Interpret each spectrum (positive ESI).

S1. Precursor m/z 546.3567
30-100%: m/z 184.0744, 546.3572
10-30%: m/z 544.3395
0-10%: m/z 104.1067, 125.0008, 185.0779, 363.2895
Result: lysophosphatidylcholine; LPC 20:3; C28H52NO7P; [M+H]+. Retention time: 8.1 min.
Peak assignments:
- 125.0008 C2H6O4P+
- 184.0744 C5H15NO4P+
- 546.3572 C28H53NO7P+ precursor

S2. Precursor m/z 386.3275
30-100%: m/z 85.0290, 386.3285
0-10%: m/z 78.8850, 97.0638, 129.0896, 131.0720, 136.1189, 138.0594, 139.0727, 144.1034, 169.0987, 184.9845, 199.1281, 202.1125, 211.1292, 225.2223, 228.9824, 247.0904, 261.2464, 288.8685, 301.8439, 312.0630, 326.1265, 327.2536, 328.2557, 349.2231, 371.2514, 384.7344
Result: [M+H]+ of CAR 15:0, C22H43NO4 (rule-based lipid annotation). Retention time: 8.2 min.
Peak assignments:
- 85.0290 C4H5O2+
- 144.1034 C7H14NO2+
- 225.2223 C15H29O+
- 327.2536 C19H35O4+ (loss of C3H9N)
- 386.3285 C22H44NO4+ precursor

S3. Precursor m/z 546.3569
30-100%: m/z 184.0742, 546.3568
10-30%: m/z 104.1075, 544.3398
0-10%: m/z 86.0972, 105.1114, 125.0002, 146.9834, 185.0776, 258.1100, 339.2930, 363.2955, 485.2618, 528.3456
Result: Likely formula C28H52NO7P ([M+H]+, ion C28H53NO7P+). Class: Glycerophospholipids. Retention time: 8.3 min.
Peak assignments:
- 86.0972 C5H12N+
- 104.1075 C5H14NO+
- 125.0002 C2H6O4P+
- 184.0742 C5H15NO4P+
- 528.3456 C28H51NO6P+ (loss of H2O)
- 546.3568 C28H53NO7P+ precursor

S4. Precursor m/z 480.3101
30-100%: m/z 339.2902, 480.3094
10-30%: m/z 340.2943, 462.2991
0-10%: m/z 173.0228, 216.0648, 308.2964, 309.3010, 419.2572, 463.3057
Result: Fragments are those of a lysophosphatidylethanolamine. Mass fits LPE 18:1, C23H46NO7P, as [M+H]+. Retention time: 8.3 min.
Peak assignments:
- 216.0648 C5H15NO6P+
- 308.2964 C20H38NO+
- 339.2902 C21H39O3+
- 419.2572 C21H40O6P+ (loss of C2H7NO)
- 462.2991 C23H45NO6P+ (loss of H2O)
- 480.3094 C23H47NO7P+ precursor

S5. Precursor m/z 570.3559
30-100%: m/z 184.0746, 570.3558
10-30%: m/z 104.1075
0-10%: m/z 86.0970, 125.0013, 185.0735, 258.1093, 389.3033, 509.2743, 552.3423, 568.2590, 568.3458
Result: Fragments are those of a lysophosphatidylcholine. Mass fits LPC 22:5, C30H52NO7P, as [M+H]+. Retention time: 8.4 min.
Peak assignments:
- 86.0970 C5H12N+
- 104.1075 C5H14NO+
- 125.0013 C2H6O4P+
- 184.0746 C5H15NO4P+
- 570.3558 C30H53NO7P+ precursor

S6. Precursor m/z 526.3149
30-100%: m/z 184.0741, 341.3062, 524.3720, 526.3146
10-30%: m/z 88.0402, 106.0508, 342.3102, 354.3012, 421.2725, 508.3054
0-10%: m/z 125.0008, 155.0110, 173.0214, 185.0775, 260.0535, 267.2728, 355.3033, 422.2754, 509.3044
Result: [M+H]+ of LPS 18:0, C24H48NO9P. Retention time: 8.9 min.
Peak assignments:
- 88.0402 C3H6NO2+
- 106.0508 C3H8NO3+
- 155.0110 C3H8O5P+
- 173.0214 C3H10O6P+
- 184.0741 C5H15NO4P+
- 260.0535 C6H15NO8P+
- 341.3062 C21H41O3+
- 354.3012 C21H40NO3+
- 421.2725 C21H42O6P+
- 508.3054 C24H47NO8P+ (loss of H2O)
- 526.3146 C24H49NO9P+ precursor

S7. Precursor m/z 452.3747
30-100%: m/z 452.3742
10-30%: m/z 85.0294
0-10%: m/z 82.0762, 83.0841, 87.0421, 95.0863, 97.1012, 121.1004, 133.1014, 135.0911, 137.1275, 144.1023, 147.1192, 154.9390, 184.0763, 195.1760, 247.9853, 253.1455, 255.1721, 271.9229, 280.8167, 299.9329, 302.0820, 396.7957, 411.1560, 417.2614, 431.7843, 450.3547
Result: Composition C27H50NO4+; not identified further. Class: Fatty Acyls. Retention time: 9.0 min.
Peak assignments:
- 85.0294 C4H5O2+
- 95.0863 C7H11+
- 97.1012 C7H13+
- 133.1014 C10H13+
- 144.1023 C7H14NO2+
- 253.1455 C14H21O4+
- 452.3742 C27H50NO4+ precursor

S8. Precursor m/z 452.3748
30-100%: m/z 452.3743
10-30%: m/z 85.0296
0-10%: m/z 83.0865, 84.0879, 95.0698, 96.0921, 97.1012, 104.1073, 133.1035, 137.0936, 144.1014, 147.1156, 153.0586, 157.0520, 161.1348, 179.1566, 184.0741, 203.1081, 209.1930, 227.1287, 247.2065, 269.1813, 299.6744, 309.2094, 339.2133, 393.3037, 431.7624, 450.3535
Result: [M+H]+ of CAR 20:2, C27H49NO4 (rule-based lipid annotation). Retention time: 9.0 min.
Peak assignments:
- 83.0865 C6H11+
- 85.0296 C4H5O2+
- 97.1012 C7H13+
- 104.1073 C5H14NO+
- 184.0741 C9H12O4+•
- 203.1081 C13H15O2+
- 227.1287 C12H19O4+
- 247.2065 C17H27O+
- 452.3743 C27H50NO4+ precursor

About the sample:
Organism or sample type: Mus musculus
Mass spectrometer: maXis
Treatment: poly I:C, no Streptococcus
Material: placenta
Study: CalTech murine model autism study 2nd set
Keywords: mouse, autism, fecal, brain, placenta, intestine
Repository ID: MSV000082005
